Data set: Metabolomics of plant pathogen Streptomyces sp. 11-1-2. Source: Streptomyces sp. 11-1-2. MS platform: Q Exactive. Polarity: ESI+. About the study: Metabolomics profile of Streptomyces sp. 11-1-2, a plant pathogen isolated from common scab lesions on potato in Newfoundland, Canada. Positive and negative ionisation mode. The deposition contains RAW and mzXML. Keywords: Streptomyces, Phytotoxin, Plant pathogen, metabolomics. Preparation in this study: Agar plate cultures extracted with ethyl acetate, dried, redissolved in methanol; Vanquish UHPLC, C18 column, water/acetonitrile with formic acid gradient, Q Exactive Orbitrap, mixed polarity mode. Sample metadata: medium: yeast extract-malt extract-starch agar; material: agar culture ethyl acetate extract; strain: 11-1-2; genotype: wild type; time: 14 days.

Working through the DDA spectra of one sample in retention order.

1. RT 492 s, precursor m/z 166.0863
ms2 = {80.0501: (221, "C5H6N+ loss of C4H6O2"), 95.0860: (599, "C7H11+ loss of C2HNO2"), 98.0604: (234, "C5H8NO+ loss of C4H4O"), 109.0651: (247, "C7H9O+ loss of C2H3NO"), 110.0604: (330, "C6H8NO+ loss of C3H4O"), 122.0603: (214, "C7H8NO+ loss of C2H4O"), 122.0967: (1000, "C8H12N+ loss of CO2"), 123.0808: (249, "C8H11O+ loss of HNCO"), 124.0953: 241, 126.0551: (595, "C6H8NO2+ loss of C3H4"), 126.0915: 207, 140.1068: 197, 150.0911: 687, 150.1104: 405}
Assignment: Ion formula C9H12NO2+; adduct and structure open. Estimated probability 0.95.

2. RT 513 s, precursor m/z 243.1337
ms2 = {70.0658: (152, "C4H8N+ loss of C7H11NO4"), 81.0704: (69, "C6H9+ loss of C5H10N2O4"), 84.0449: (833, "C4H6NO+ loss of C7H13NO3"), 86.0969: (1000, "C5H12N+ loss of C6H7NO4"), 94.0655: (79, "C6H8N+ loss of C5H11NO4"), 114.0551: (240, "C5H8NO2+ loss of C6H11NO2"), 122.0601: (569, "C7H8NO+ loss of C4H11NO3"), 129.0657: (312, "C5H9N2O2+ loss of C6H10O2"), 132.1019: (363, "C6H14NO2+ loss of C5H5NO2"), 141.1020: (101, "C7H13N2O+ loss of C4H6O3"), 147.1167: 83, 197.1284: (738, "C10H17N2O2+ loss of CH2O2"), 225.1593: 69, 243.1346: (89, "C11H19N2O4+ (precursor)")}
Assignment: Ion formula C11H19N2O4+; adduct and structure open. Estimated probability 0.99.

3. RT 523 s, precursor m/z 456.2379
ms2 = {91.0548: (239, "C7H7+"), 105.0703: (287, "C8H9+"), 107.0859: (849, "C8H11+"), 119.0858: (242, "C9H11+"), 129.0701: (164, "C10H9+"), 131.0857: (330, "C10H11+"), 133.1014: (185, "C10H13+"), 144.0933: (160, "C11H12+•"), 159.1169: (1000, "C12H15+"), 172.0883: (715, "C12H12O+•"), 185.0598: (232, "C12H9O2+"), 187.1118: (608, "C13H15O+"), 420.2170: (486, "C26H30NO4+ loss of 2 H2O"), 438.2275: (902, "C26H32NO5+ loss of H2O")}
Assignment: Ion formula C26H34NO6+; adduct and structure open. Estimated probability 0.97.

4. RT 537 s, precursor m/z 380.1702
ms2 = {83.0497: (256, "C5H7O+"), 96.0448: (323, "C5H6NO+"), 152.0342: (1000, "C7H6NO3+"), 167.0576: (260, "C8H9NO3+•"), 190.0862: (278, "C11H12NO2+ loss of C8H14O5"), 218.0811: (358, "C12H12NO3+ loss of C7H14O4"), 236.0916: (791, "C12H14NO4+ loss of C7H12O3"), 242.1174: (454, "C15H16NO2+ loss of C4H10O5"), 251.1152: (408, "C13H17NO4+•"), 265.1309: (222, "C14H19NO4+•"), 270.1123: (846, "C16H16NO3+ loss of C3H10O4"), 283.1414: (742, "C14H21NO5+•"), 302.1386: (913, "C17H20NO4+ loss of C2H6O3"), 330.1335: (489, "C18H20NO5+ loss of CH6O2")}
Assignment: Ion formula C19H26NO7+; adduct and structure open. Estimated probability 1.00.

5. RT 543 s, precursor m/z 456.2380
ms2 = {79.0549: (230, "C6H7+"), 91.0548: (273, "C7H7+"), 93.0704: (347, "C7H9+"), 95.0497: (258, "C6H7O+"), 95.0860: (221, "C7H11+"), 105.0703: (331, "C8H9+"), 107.0860: (1000, "C8H11+"), 119.0858: (323, "C9H11+"), 131.0857: (219, "C10H11+"), 159.1169: (386, "C12H15+"), 161.1332: (241, "C12H17+"), 187.1118: (229, "C13H15O+"), 189.1282: (241, "C13H17O+"), 422.2325: 208}
Assignment: Ion formula C26H34NO6+; adduct and structure open. Estimated probability 0.97.
Possible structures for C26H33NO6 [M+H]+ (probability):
  COC1C=CC=CC=CCC(O)C(C)C(O)C(C)=CCCC2=CC(=O)C=C(NC(=O)C1)C2=O, p=10%
  something else, p=90%

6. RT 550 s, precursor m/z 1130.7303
ms2 = {79.0549: (236, "C6H7+"), 81.0341: (173, "C5H5O+"), 81.0705: (464, "C6H9+"), 91.0547: (183, "C7H7+"), 93.0704: (370, "C7H9+"), 95.0496: (156, "C6H7O+"), 95.0860: (862, "C7H11+"), 100.0873: (228, "C4H10N3+"), 105.0702: (275, "C8H9+"), 107.0859: (391, "C8H11+"), 109.1015: (380, "C8H13+"), 119.0857: (207, "C9H11+"), 121.1014: (209, "C9H13+"), 374.3528: (1000, "C24H44N3+")}
Assignment: Ion formula C58H104N3O18+; adduct and structure open. Likely class: Macrolides and analogues. Estimated probability 0.98.

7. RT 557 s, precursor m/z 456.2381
ms2 = {79.0548: (146, "C6H7+"), 91.0547: (178, "C7H7+"), 93.0704: (597, "C7H9+"), 94.0737: 193, 105.0702: (250, "C8H9+"), 107.0859: (1000, "C8H11+"), 108.0892: 373, 119.0857: (236, "C9H11+"), 133.1012: (276, "C10H13+"), 134.1046: 150, 161.1324: (297, "C12H17+"), 162.1359: 207, 189.1274: (354, "C13H17O+"), 190.1308: 319}
Assignment: Ion formula C26H34NO6+; adduct and structure open. Estimated probability 0.97.

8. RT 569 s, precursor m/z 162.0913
ms2 = {91.0545: (42, "C7H7+ loss of C3H5NO"), 115.0543: (130, "C9H7+ loss of CH5NO"), 117.0699: (390, "C9H9+ loss of CH3NO"), 119.0855: (44, "C9H11+ loss of HNCO"), 145.0645: (1000, "C10H9O+ loss of NH3"), 162.0909: (194, "C10H12NO+ (precursor)")}
Assignment: Ion formula C10H12NO+; adduct and structure open. Estimated probability 0.99.

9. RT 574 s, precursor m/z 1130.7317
ms2 = {79.0548: (287, "C6H7+"), 81.0341: (192, "C5H5O+"), 81.0704: (517, "C6H9+"), 91.0547: (270, "C7H7+"), 93.0704: (427, "C7H9+"), 95.0496: (230, "C6H7O+"), 95.0860: (1000, "C7H11+"), 100.0873: (268, "C4H10N3+"), 105.0703: (322, "C8H9+"), 107.0859: (497, "C8H11+"), 109.1015: (414, "C8H13+"), 119.0857: (247, "C9H11+"), 121.1014: (251, "C9H13+"), 374.3528: (997, "C24H44N3+")}
Assignment: Ion formula C58H104N3O18+; adduct and structure open. Likely class: Macrolides and analogues. Estimated probability 0.98.

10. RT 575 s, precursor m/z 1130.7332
ms2 = {79.0548: (260, "C6H7+"), 81.0341: (192, "C5H5O+"), 81.0705: (511, "C6H9+"), 91.0547: (233, "C7H7+"), 93.0704: (429, "C7H9+"), 95.0496: (214, "C6H7O+"), 95.0860: (959, "C7H11+"), 100.0873: (264, "C4H10N3+"), 105.0702: (288, "C8H9+"), 107.0859: (441, "C8H11+"), 109.1015: (376, "C8H13+"), 119.0857: (203, "C9H11+"), 121.1013: (250, "C9H13+"), 374.3528: (1000, "C24H44N3+")}
Assignment: Ion formula C58H104N3O18+; adduct and structure open. Likely class: Macrolides and analogues. Estimated probability 0.98.

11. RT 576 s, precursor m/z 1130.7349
ms2 = {79.0548: (317, "C6H7+"), 81.0341: (183, "C5H5O+"), 81.0705: (540, "C6H9+"), 91.0547: (230, "C7H7+"), 93.0704: (400, "C7H9+"), 95.0496: (228, "C6H7O+"), 95.0860: (951, "C7H11+"), 100.0873: (267, "C4H10N3+"), 105.0703: (295, "C8H9+"), 107.0859: (429, "C8H11+"), 109.1015: (449, "C8H13+"), 119.0857: (219, "C9H11+"), 121.1013: (272, "C9H13+"), 374.3530: (1000, "C24H44N3+")}
Assignment: Ion formula C58H104N3O18+; adduct and structure open. Likely class: Macrolides and analogues. Estimated probability 0.98.

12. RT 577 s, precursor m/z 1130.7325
ms2 = {79.0548: (298, "C6H7+"), 81.0341: (169, "C5H5O+"), 81.0704: (497, "C6H9+"), 91.0547: (235, "C7H7+"), 93.0703: (404, "C7H9+"), 95.0496: (217, "C6H7O+"), 95.0860: (947, "C7H11+"), 100.0873: (250, "C4H10N3+"), 105.0702: (297, "C8H9+"), 107.0859: (445, "C8H11+"), 109.1015: (401, "C8H13+"), 119.0857: (224, "C9H11+"), 121.1014: (245, "C9H13+"), 374.3528: (1000, "C24H44N3+")}
Assignment: Ion formula C58H104N3O18+; adduct and structure open. Likely class: Macrolides and analogues. Estimated probability 0.98.

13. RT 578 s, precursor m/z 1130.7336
ms2 = {79.0548: (279, "C6H7+"), 81.0341: (194, "C5H5O+"), 81.0705: (546, "C6H9+"), 91.0547: (249, "C7H7+"), 93.0703: (390, "C7H9+"), 95.0496: (202, "C6H7O+"), 95.0860: (952, "C7H11+"), 100.0874: (213, "C4H10N3+"), 105.0703: (306, "C8H9+"), 107.0859: (427, "C8H11+"), 109.1015: (401, "C8H13+"), 119.0858: (226, "C9H11+"), 121.1014: (242, "C9H13+"), 374.3528: (1000, "C24H44N3+")}
Assignment: Ion formula C58H104N3O18+; adduct and structure open. Likely class: Macrolides and analogues. Estimated probability 0.98.

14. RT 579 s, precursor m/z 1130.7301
ms2 = {79.0548: (232, "C6H7+"), 81.0341: (170, "C5H5O+"), 81.0704: (454, "C6H9+"), 91.0547: (214, "C7H7+"), 93.0703: (385, "C7H9+"), 95.0496: (195, "C6H7O+"), 95.0860: (847, "C7H11+"), 100.0874: (228, "C4H10N3+"), 105.0703: (278, "C8H9+"), 107.0859: (377, "C8H11+"), 109.1015: (382, "C8H13+"), 119.0858: (216, "C9H11+"), 121.1014: (196, "C9H13+"), 374.3528: (1000, "C24H44N3+")}
Assignment: Ion formula C58H104N3O18+; adduct and structure open. Likely class: Macrolides and analogues. Estimated probability 0.98.

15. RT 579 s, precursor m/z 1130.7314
ms2 = {79.0548: (279, "C6H7+"), 81.0341: (203, "C5H5O+"), 81.0705: (457, "C6H9+"), 91.0548: (226, "C7H7+"), 93.0704: (398, "C7H9+"), 95.0496: (192, "C6H7O+"), 95.0860: (852, "C7H11+"), 100.0873: (248, "C4H10N3+"), 105.0703: (254, "C8H9+"), 107.0859: (372, "C8H11+"), 109.1015: (364, "C8H13+"), 119.0857: (204, "C9H11+"), 121.1014: (235, "C9H13+"), 374.3527: (1000, "C24H44N3+")}
Assignment: Ion formula C58H104N3O18+; adduct and structure open. Likely class: Macrolides and analogues. Estimated probability 0.98.

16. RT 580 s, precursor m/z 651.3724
ms2 = {107.0859: (44, "C8H11+"), 159.1168: (28, "C12H15+"), 181.0472: (25, "C7H10NaO4+"), 187.1116: (25, "C13H15O+"), 199.0576: (163, "C7H12NaO5+"), 251.1253: (165, "C12H20NaO4+"), 265.1406: (50, "C13H22NaO4+"), 307.1876: (65, "C16H28NaO4+"), 367.1728: (27, "C17H28NaO7+"), 423.2363: (25, "C21H36NaO7+"), 475.3028: (353, "C26H44NaO6+ loss of C7H12O5"), 615.3511: 31, 633.3606: (82, "C33H54NaO10+ loss of H2O"), 651.3716: (1000, "C33H56NaO11+ (precursor)")}
Assignment: Ion C33H56NaO11+, likely [M+Na]+ of C33H56O11; structure open. Estimated probability 0.96.

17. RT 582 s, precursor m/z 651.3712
ms2 = {93.0703: (40, "C7H9+"), 95.0860: (35, "C7H11+"), 107.0859: (70, "C8H11+"), 131.0857: (34, "C10H11+"), 159.1169: (41, "C12H15+"), 187.1116: (38, "C13H15O+"), 199.0577: (158, "C7H12NaO5+"), 251.1252: (193, "C12H20NaO4+"), 265.1408: (50, "C13H22NaO4+"), 307.1881: (51, "C16H28NaO4+"), 423.2345: 34, 475.3029: (358, "C26H44NaO6+ loss of C7H12O5"), 633.3610: (90, "C33H54NaO10+ loss of H2O"), 651.3721: (1000, "C33H56NaO11+ (precursor)")}
Assignment: Ion C33H56NaO11+, likely [M+Na]+ of C33H56O11; structure open. Estimated probability 0.96.

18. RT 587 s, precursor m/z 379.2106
ms2 = {81.0704: (479, "C6H9+"), 83.0133: (392, "C4H3O2+"), 93.0703: (494, "C7H9+"), 95.0859: (575, "C7H11+"), 105.0702: (430, "C8H9+"), 107.0858: (612, "C8H11+"), 109.0651: (701, "C7H9O+"), 109.1014: (562, "C8H13+"), 119.0857: (515, "C9H11+"), 121.1013: (549, "C9H13+"), 123.0806: (554, "C8H11O+"), 133.1012: (518, "C10H13+"), 155.0702: (1000, "C8H11O3+"), 193.0860: (686, "C11H13O3+ loss of C10H18O3")}
Assignment: Ion formula probably C21H31O6+. Estimated probability 0.79.

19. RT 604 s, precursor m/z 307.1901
ms2 = {81.0704: (675, "C6H9+"), 93.0703: (391, "C7H9+"), 95.0860: (844, "C7H11+"), 107.0858: (739, "C8H11+"), 109.1014: (522, "C8H13+ loss of C10H14O4"), 119.0857: (406, "C9H11+ loss of C9H16O4"), 121.1013: (498, "C9H13+ loss of C9H14O4"), 123.0806: (1000, "C8H11O+ loss of C10H16O3"), 125.0962: (433, "C8H13O+ loss of C10H14O3"), 141.0910: (411, "C8H13O2+ loss of C10H14O2"), 149.0960: (527, "C10H13O+ loss of C8H14O3"), 164.1069: 955, 237.1483: (615, "C14H21O3+ loss of C4H6O"), 291.1945: 518}
Assignment: Ion formula C18H27O4+; adduct and structure open. Estimated probability 0.98.

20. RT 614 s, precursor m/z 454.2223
ms2 = {79.0548: (142, "C6H7+"), 85.0653: (238, "C5H9O+"), 91.0547: (164, "C7H7+"), 93.0703: (216, "C7H9+"), 105.0702: (250, "C8H9+"), 107.0858: (789, "C8H11+"), 119.0857: (214, "C9H11+"), 131.0856: (273, "C10H11+"), 144.0933: (154, "C11H12+•"), 159.1168: (1000, "C12H15+"), 169.1011: (156, "C13H13+"), 172.0882: (763, "C12H12O+•"), 187.1116: (653, "C13H15O+"), 362.1595: (142, "C19H24NO6+ loss of C7H8")}
Assignment: Ion formula probably C26H32NO6+. Estimated probability 0.77.

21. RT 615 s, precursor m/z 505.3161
ms2 = {93.0704: (458, "C7H9+"), 95.0860: (653, "C7H11+"), 105.0702: (642, "C8H9+"), 107.0859: (1000, "C8H11+"), 109.0651: (490, "C7H9O+"), 109.1014: (713, "C8H13+"), 119.0857: (519, "C9H11+"), 121.1013: (485, "C9H13+"), 123.0806: (545, "C8H11O+"), 125.0962: (478, "C8H13O+"), 133.1012: (530, "C10H13+"), 147.1168: (531, "C11H15+"), 149.0961: (777, "C10H13O+"), 302.1724: 457}
Assignment: Level 4: C29H44O7 | [M+H]+.

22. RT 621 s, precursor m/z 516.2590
ms2 = {85.0653: (308, "C5H9O+"), 91.0547: (231, "C7H7+"), 93.0703: (247, "C7H9+"), 95.0860: (210, "C7H11+"), 105.0702: (351, "C8H9+"), 107.0859: (628, "C8H11+"), 109.0651: (203, "C7H9O+"), 109.1015: (217, "C8H13+"), 119.0857: (293, "C9H11+"), 131.0857: (322, "C10H11+"), 159.1169: (1000, "C12H15+"), 160.0391: (197, "C9H6NO2+"), 160.1202: 436, 187.1120: (282, "C13H15O+")}
Assignment: Ion formula C28H38NO8+; adduct and structure open. Estimated probability 0.94.

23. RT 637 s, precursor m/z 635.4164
ms2 = {81.0704: (488, "C6H9+"), 93.0703: (510, "C7H9+"), 95.0860: (666, "C7H11+"), 107.0859: (995, "C8H11+"), 109.1015: (743, "C8H13+"), 119.0857: (732, "C9H11+"), 121.1013: (655, "C9H13+"), 123.0806: (460, "C8H11O+"), 125.0962: (552, "C8H13O+"), 133.1012: (415, "C10H13+"), 149.0961: (1000, "C10H13O+"), 149.1325: (483, "C11H17+"), 159.1169: (523, "C12H15+"), 461.3231: 705}
Assignment: Ion formula C36H59O9+; adduct and structure open. Estimated probability 0.98.

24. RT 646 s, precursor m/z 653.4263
ms2 = {81.0704: (414, "C6H9+"), 93.0703: (435, "C7H9+"), 95.0859: (596, "C7H11+"), 107.0858: (682, "C8H11+"), 109.0651: (683, "C7H9O+"), 109.1015: (830, "C8H13+"), 119.0857: (652, "C9H11+"), 121.1013: (781, "C9H13+"), 137.0961: (594, "C9H13O+"), 143.0702: (484, "C7H11O3+"), 149.1324: (692, "C11H17+"), 159.1167: (436, "C12H15+"), 165.0909: (398, "C10H13O2+"), 183.1015: (1000, "C10H15O3+")}
Assignment: Ion formula C36H61O10+; adduct and structure open. Another ion of the same compound would help confirm this. Estimated probability 0.90.

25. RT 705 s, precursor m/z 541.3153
ms2 = {79.0548: (200, "C6H7+"), 91.0547: (241, "C7H7+"), 93.0703: (548, "C7H9+"), 95.0860: (248, "C7H11+"), 105.0702: (304, "C8H9+"), 107.0859: (413, "C8H11+"), 121.1014: (814, "C9H13+"), 123.0806: (178, "C8H11O+"), 131.0856: (411, "C10H11+"), 149.0961: (550, "C10H13O+"), 153.1273: (528, "C10H17O+"), 159.0804: (203, "C11H11O+"), 177.0910: (1000, "C11H13O2+"), 541.3112: (186, "C32H45O7+ (precursor)")}
Assignment: Ion formula probably C32H45O7+. Estimated probability 0.86.

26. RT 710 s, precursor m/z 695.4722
ms2 = {81.0704: (657, "C6H9+"), 93.0703: (522, "C7H9+"), 95.0859: (896, "C7H11+"), 107.0858: (998, "C8H11+"), 109.1015: (686, "C8H13+"), 121.1013: (652, "C9H13+"), 123.0806: (522, "C8H11O+"), 123.1169: (829, "C9H15+"), 125.0962: (1000, "C8H13O+"), 129.0911: (949, "C7H13O2+"), 133.1012: (777, "C10H13+"), 135.0804: (474, "C9H11O+"), 151.1116: (611, "C10H15O+"), 169.1222: (812, "C10H17O2+")}
Assignment: Ion formula probably C39H67O10+. Estimated probability 0.79.
Possible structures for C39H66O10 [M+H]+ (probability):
  CC1CC(C)C(O)(CO)OC1C1CC(C)C(C2(C)CCC(C3(C)CC(C)C4(OC(CC5CCC(C)C(C(C)C(=O)O)O5)CCC4C)O3)O2)O1, p=5%
  COC1CC(CC2CCC(C)C(C(C)C(=O)O)O2)OC2(OC(C)(C3CCC(C)(C4OC(C5OC(O)C(C)CC5C)CC4C)O3)CC2C)C1C, p=5%
  CC(=CC(C)C(=O)O)CCC(O)CC1CC(O)C(C)C2(O1)OC(C)(C1CCC(C)(C3OC(C4OC(CO)C(C)CC4C)CC3C)O1)CC2C, p=4%
  something else, p=86%

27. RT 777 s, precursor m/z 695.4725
ms2 = {81.0704: (702, "C6H9+"), 93.0703: (519, "C7H9+"), 95.0859: (884, "C7H11+"), 107.0858: (983, "C8H11+"), 109.1014: (689, "C8H13+"), 121.1013: (609, "C9H13+"), 123.0806: (519, "C8H11O+"), 123.1169: (776, "C9H15+"), 125.0962: (1000, "C8H13O+"), 129.0910: (915, "C7H13O2+"), 133.1012: (784, "C10H13+"), 135.0804: (470, "C9H11O+"), 151.1116: (572, "C10H15O+"), 169.1222: (689, "C10H17O2+")}
Assignment: Ion formula probably C39H67O10+. Estimated probability 0.79.
Possible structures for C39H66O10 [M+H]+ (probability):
  CC1CC(C)C(O)(CO)OC1C1CC(C)C(C2(C)CCC(C3(C)CC(C)C4(OC(CC5CCC(C)C(C(C)C(=O)O)O5)CCC4C)O3)O2)O1, p=4%
  COC1CC(CC2CCC(C)C(C(C)C(=O)O)O2)OC2(OC(C)(C3CCC(C)(C4OC(C5OC(O)C(C)CC5C)CC4C)O3)CC2C)C1C, p=4%
  CC(=CC(C)C(=O)O)CCC(O)CC1CC(O)C(C)C2(O1)OC(C)(C1CCC(C)(C3OC(C4OC(CO)C(C)CC4C)CC3C)O1)CC2C, p=4%
  something else, p=88%

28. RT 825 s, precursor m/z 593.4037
ms2 = {81.0704: (168, "C6H9+"), 85.0653: (190, "C5H9O+"), 95.0860: (255, "C7H11+"), 107.0859: (521, "C8H11+"), 109.1015: (159, "C8H13+"), 111.0807: (165, "C7H11O+"), 119.0857: (162, "C9H11+"), 123.0806: (147, "C8H11O+"), 125.0962: (250, "C8H13O+"), 137.0961: (187, "C9H13O+"), 137.1325: (154, "C10H17+"), 159.1167: (138, "C12H15+"), 165.1275: (181, "C11H17O+"), 183.1380: (1000, "C11H19O2+")}
Assignment: C34H57O8+ fits the precursor and fragments; [M+H]+ of C34H56O8. Structure not assigned.

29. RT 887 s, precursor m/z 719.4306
ms2 = {223.0941: (169, "C10H16NaO4+"), 267.1201: (90, "C12H20NaO5+"), 457.2923: (34, "C26H42NaO5+"), 475.3025: (109, "C26H44NaO6+"), 493.3137: (19, "C26H46NaO7+"), 501.3208: 11, 657.4293: 18, 675.4448: (34, "C37H64NaO9+ loss of CO2"), 701.2993: 9, 701.4231: (254, "C38H62NaO10+ loss of H2O"), 719.4338: (1000, "C38H64NaO11+ (precursor)")}
Assignment: Ion C38H64NaO11+, likely [M+Na]+ of C38H64O11; structure open. Estimated probability 0.97.

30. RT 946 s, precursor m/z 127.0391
ms2 = {71.0498: (28, "C4H7O+ loss of C2O2"), 79.0547: 16, 81.0341: (116, "C5H5O+ loss of CH2O2"), 81.0704: 46, 84.9602: 29, 85.0514: 21, 85.9636: 15, 99.0445: (22, "C5H7O2+ loss of CO"), 102.9707: 10, 103.9561: 9, 109.0287: (246, "C6H5O2+ loss of H2O"), 109.0650: 22, 121.9666: 9, 127.0391: (1000, "C6H7O3+ (precursor)")}
Assignment: Ion formula C6H7O3+; adduct and structure open. Another ion of the same compound would help confirm this. Estimated probability 0.91.

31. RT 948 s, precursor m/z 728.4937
ms2 = {93.0703: (166, "C7H9+"), 107.0859: (700, "C8H11+"), 109.0650: (175, "C7H9O+"), 121.1015: (217, "C9H13+"), 123.0808: (307, "C8H11O+"), 125.0963: (1000, "C8H13O+"), 135.0803: (219, "C9H11O+"), 149.0960: (689, "C10H13O+"), 153.0911: (273, "C9H13O2+"), 167.1065: (241, "C10H15O2+"), 247.1697: (187, "C16H23O2+"), 265.1789: 174, 435.3112: (945, "C26H43O5+"), 643.4196: (319, "C38H59O8+ loss of CH11NO3")}
Assignment: Ion C39H70NO11+, likely [M+NH4]+ of C39H66O11; structure open. Estimated probability 0.96.
Possible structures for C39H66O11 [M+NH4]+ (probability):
  O-Demethylabierixin, CC(=CC(C)C(=O)O)CCC(O)CC1CC(O)C(C)C2(O1)OC(C)(C1CCC(C)(C3OC(C4OC(O)(CO)C(C)CC4C)CC3C)O1)CC2C, p=7%
  CC1CC(C)C(O)(CO)OC1C1CC(C)C(C2(C)CCC(C3(C)CC(C)C4(OC(CC5CCC(C)C(C(C)C(=O)O)O5)CC(O)C4C)O3)O2)O1 (in silico), p=4%
  C=CCOC(=O)C(C)C(OC)C(C)C1OC2(CCC(C)(C3CCC(CC)(C4OC(C5OC(O)(CO)C(C)CC5C)CC4C)O3)O2)CC(O)C1C, p=3%
  something else, p=86%

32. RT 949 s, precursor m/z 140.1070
ms2 = {72.0815: 36, 74.0971: (1000, "C4H12N+ loss of C4H2O"), 81.0705: (43, "C6H9+ loss of C2H5NO"), 95.0860: (265, "C7H11+ loss of CH3NO"), 97.1016: 35, 98.0605: 40, 98.0968: 35, 112.0760: (48, "C6H10NO+ loss of C2H4"), 114.0892: 115, 116.9725: 615, 122.0966: (115, "C8H12N+ loss of H2O"), 123.0806: (107, "C8H11O+ loss of NH3"), 140.1069: (757, "C8H14NO+ (precursor)")}
Assignment: Ion formula C8H14NO+; adduct and structure open. Estimated probability 0.98.

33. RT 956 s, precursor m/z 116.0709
ms2 = {70.0658: (1000, "C4H8N+ loss of CH2O2"), 74.9319: 47, 74.9382: 360, 92.9486: 248, 93.0372: 94, 110.9590: 81, 116.0709: (288, "C5H10NO2+ (precursor)")}
Assignment: Ion C5H10NO2+, likely [M+H]+ of C5H9NO2; structure open. Estimated probability 0.94.
Possible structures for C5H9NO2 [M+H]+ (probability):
  Proline, O=C(O)C1CCCN1, p=39%
  something else, p=61%

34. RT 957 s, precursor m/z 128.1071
ms2 = {70.0658: (38, "C4H8N+ loss of C3H6O"), 82.0373: 36, 82.0657: (213, "C5H8N+ loss of C2H6O"), 83.0860: (31, "C6H11+ loss of CH3NO"), 85.0073: 126, 86.0606: (667, "C4H8NO+ loss of C3H6"), 86.0969: 21, 86.9562: 29, 87.0685: 33, 100.0760: (70, "C5H10NO+ loss of C2H4"), 110.0319: 74, 110.0604: 65, 110.9902: 29, 128.1071: (1000, "C7H14NO+ (precursor)")}
Assignment: Ion formula C7H14NO+; adduct and structure open. Estimated probability 0.95.
